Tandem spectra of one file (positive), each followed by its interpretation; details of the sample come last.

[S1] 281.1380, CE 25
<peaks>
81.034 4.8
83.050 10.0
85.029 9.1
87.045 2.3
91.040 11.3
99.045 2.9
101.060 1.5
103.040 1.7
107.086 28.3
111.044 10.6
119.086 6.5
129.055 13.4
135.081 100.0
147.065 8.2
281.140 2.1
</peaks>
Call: Fragment formulas: 135.081 C9H11O+, 107.086 C8H11+. Ion formula C15H21O5+; adduct and structure open. Confidence 0.99. It comes off at 1.0 min.
Chance of each structure for C15H22O6 [M+H-H2O]+: Cc1ccc(C2OC(CO)C(O)C(C(O)CO)O2)cc1C, p=10% | Cc1ccc(C2OCC(O)C(C(O)C(O)CO)O2)cc1C, p=5% | none of these, p=85%

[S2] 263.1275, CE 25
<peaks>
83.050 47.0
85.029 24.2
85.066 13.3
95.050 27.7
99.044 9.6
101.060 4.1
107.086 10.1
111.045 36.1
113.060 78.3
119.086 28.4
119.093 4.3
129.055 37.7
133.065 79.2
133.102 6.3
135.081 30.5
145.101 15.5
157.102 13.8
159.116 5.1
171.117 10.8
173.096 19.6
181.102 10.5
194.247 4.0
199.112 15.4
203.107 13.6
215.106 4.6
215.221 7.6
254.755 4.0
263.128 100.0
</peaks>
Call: Fragment formulas: 133.065 C9H9O+, 129.055 C6H9O3+, 113.060 C6H9O2+, 83.050 C5H7O+. Ion formula C15H19O4+; adduct and structure open. Confidence 0.99. It comes off at 1.0 min.

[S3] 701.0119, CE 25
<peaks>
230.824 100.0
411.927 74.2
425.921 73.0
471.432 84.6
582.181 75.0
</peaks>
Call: No confident match or formula. It comes off at 1.0 min.

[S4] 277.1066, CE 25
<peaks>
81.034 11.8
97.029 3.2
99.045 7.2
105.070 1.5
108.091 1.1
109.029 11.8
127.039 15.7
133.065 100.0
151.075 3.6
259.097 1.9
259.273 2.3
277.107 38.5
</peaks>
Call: Ion formula C15H17O5+; adduct and structure open. Confidence 0.99. It comes off at 1.0 min.

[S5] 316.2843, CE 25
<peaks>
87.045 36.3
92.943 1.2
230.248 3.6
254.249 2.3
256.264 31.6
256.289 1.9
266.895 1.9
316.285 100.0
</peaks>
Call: Assigned ions: 230.248 C14H32NO+, 87.045 C4H7O2+. Ion formula C18H38NO3+; adduct and structure open. Confidence 1.00. It comes off at 1.2 min.

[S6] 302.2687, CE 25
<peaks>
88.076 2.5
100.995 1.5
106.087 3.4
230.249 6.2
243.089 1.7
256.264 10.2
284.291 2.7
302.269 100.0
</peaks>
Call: Fragments: 256.264 C16H34NO+, 230.249 C14H32NO+, 106.087 C4H12NO2+. Tentative composition C17H36NO3+. Confidence 0.70. It comes off at 1.2 min.
Chance of each structure for C17H35NO3 [M+H]+: CCCCCCCCCCCCCNC(C(=O)O)C(C)O, p=37% | 3-hydroxy-2-(tetradecylamino)propanoic acid, CCCCCCCCCCCCCCNC(CO)C(=O)O, p=9% | none of these, p=54%

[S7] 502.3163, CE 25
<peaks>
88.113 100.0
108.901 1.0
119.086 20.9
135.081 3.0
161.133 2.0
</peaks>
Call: Level 4: C29H44NO6+. It comes off at 1.2 min.

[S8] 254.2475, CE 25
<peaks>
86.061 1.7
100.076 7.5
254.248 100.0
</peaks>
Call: Main product ions: 100.076 C5H10NO+, 86.061 C4H8NO+. Ion formula C16H32NO+; adduct and structure open. Confidence 0.99. It comes off at 1.2 min.

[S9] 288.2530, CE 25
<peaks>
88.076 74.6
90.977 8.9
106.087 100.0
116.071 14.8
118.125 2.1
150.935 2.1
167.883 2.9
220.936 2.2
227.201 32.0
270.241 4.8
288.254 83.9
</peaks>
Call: Fragment formulas: 106.087 C4H12NO2+, 88.076 C4H10NO+. Lauryl diethanolamide, CCCCCCCCCCCC(=O)N(CCO)CCO or a close isomer (C16H33NO3, [M+H]+). Likely class: Fatty Acyls. Confidence 0.98. It comes off at 1.2 min.
Chance of each structure for C16H33NO3 [M+H]+: Lauryl diethanolamide, CCCCCCCCCCCC(=O)N(CCO)CCO, p=16% | none of these, p=84%

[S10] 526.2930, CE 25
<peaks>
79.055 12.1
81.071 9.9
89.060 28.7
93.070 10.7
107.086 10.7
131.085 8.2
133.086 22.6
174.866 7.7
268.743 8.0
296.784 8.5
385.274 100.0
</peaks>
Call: Fragments are those of a lysophosphatidylethanolamine. Mass fits LPE 22:6, C27H44NO7P, as [M+H]+. Double-bond position and branching are not determined. It comes off at 1.4 min.

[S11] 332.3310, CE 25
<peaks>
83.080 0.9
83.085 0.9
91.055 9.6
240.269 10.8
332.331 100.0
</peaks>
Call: Fragment formulas: 240.269 C16H34N+, 91.055 C7H7+. Benzyl-dimethyl-tetradecylammonium, CCCCCCCCCCCCCC[N+](C)(C)Cc1ccccc1 or a close isomer (C23H42N, [M]+). Confidence 0.97. It comes off at 1.4 min.
Chance of each structure for C23H42N [M]+: Benzyl-dimethyl-tetradecylammonium, CCCCCCCCCCCCCC[N+](C)(C)Cc1ccccc1, p=97% | none of these, p=3%

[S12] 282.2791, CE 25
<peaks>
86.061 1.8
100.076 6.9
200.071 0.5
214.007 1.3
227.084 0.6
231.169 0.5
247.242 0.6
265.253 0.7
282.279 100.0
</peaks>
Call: Main product ions: 265.253 C18H33O+, 100.076 C5H10NO+, 86.061 C4H8NO+. Ion formula C18H36NO+; adduct and structure open. May be an in-source fragment. Confidence 0.99. It comes off at 1.5 min.

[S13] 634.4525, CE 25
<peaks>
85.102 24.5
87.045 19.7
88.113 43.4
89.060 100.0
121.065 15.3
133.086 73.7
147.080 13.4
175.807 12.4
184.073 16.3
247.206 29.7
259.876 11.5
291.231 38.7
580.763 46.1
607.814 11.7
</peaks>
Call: Main product ions: 247.206 C17H27O+, 133.086 C6H13O3+, 89.060 C4H9O2+, 85.102 C6H13+. Ion formula C33H64NO10+; adduct and structure open. Likely class: Phenol ethers. Confidence 1.00. It comes off at 1.5 min.

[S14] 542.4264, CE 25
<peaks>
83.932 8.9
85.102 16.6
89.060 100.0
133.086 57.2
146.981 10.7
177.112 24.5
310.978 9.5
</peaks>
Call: Likely formula C27H56O9 ([M+NH4]+, ion C27H60NO9+). Likely class: Organooxygen compounds. Confidence 0.94. It comes off at 1.5 min.
Chance of each structure for C27H56O9 [M+NH4]+: CCCCCCCCCCCOCCOCCOCCOCCOCCOCCOCCOCCO, p=18% | CCCCCCCCCC(C)OCCOCCOCCOCCOCCOCCOCCOCCO (in silico), p=10% | CCCCCCCCC(CC)OCCOCCOCCOCCOCCOCCOCCOCCO (in silico), p=4% | none of these, p=68%

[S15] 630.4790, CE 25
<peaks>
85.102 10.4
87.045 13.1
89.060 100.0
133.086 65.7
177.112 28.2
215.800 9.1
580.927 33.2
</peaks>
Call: Fragments: 177.112 C8H17O4+, 133.086 C6H13O3+, 89.060 C4H9O2+, 87.045 C4H7O2+. Likely formula C31H64O11 ([M+NH4]+, ion C31H68NO11+). Confidence 0.94. It comes off at 1.5 min.
Chance of each structure for C31H64O11 [M+NH4]+: CCCCCCCCCCCOCCOCCOCCOCCOCCOCCOCCOCCOCCOCCO, p=13% | CCCCCCCCCC(C)OCCOCCOCCOCCOCCOCCOCCOCCOCCOCCO (in silico), p=3% | none of these, p=84%

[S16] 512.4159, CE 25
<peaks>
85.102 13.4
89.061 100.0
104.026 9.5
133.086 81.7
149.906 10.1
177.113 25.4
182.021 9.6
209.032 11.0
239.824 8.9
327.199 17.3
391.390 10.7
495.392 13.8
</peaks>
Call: Assigned ions: 177.113 C8H17O4+, 133.086 C6H13O3+, 89.061 C4H9O2+. Likely formula C26H54O8 ([M+NH4]+, ion C26H58NO8+). Confidence 0.93. It comes off at 1.5 min.
Chance of each structure for C26H54O8 [M+NH4]+: Dodecylheptaglycol, CCCCCCCCCCCCOCCOCCOCCOCCOCCOCCOCCO, p=30% | CCCCCCCCCCC(C)OCCOCCOCCOCCOCCOCCOCCO (in silico), p=5% | none of these, p=65%

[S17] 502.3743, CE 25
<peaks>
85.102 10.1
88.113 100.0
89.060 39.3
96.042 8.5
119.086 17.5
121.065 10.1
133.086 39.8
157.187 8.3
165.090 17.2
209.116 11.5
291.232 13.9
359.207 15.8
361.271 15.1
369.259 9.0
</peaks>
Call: Ion formula C27H52NO7+; adduct and structure open. Confidence 0.97. It comes off at 1.6 min.

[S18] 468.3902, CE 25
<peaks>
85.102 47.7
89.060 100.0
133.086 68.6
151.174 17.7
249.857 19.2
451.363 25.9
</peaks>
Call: Likely formula C24H50O7 ([M+NH4]+, ion C24H54NO7+). Likely class: Organooxygen compounds. Confidence 0.92. It comes off at 1.6 min.
Chance of each structure for C24H50O7 [M+NH4]+: Hexaethylene glycol monododecyl ether, CCCCCCCCCCCCOCCOCCOCCOCCOCCOCCO, p=50% | none of these, p=50%

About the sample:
Organism or sample type: Homo sapiens
MS platform: Thermo Q Exactive Orbitrap
Extract: methanol-chloroform lipid extraction
Strain: RCC4
Medium: DMEM with 10% fetal bovine serum
Genotype: STBD1 knockdown (shSTBD1)
Method: positive ion mode
Material: renal cancer cells
Data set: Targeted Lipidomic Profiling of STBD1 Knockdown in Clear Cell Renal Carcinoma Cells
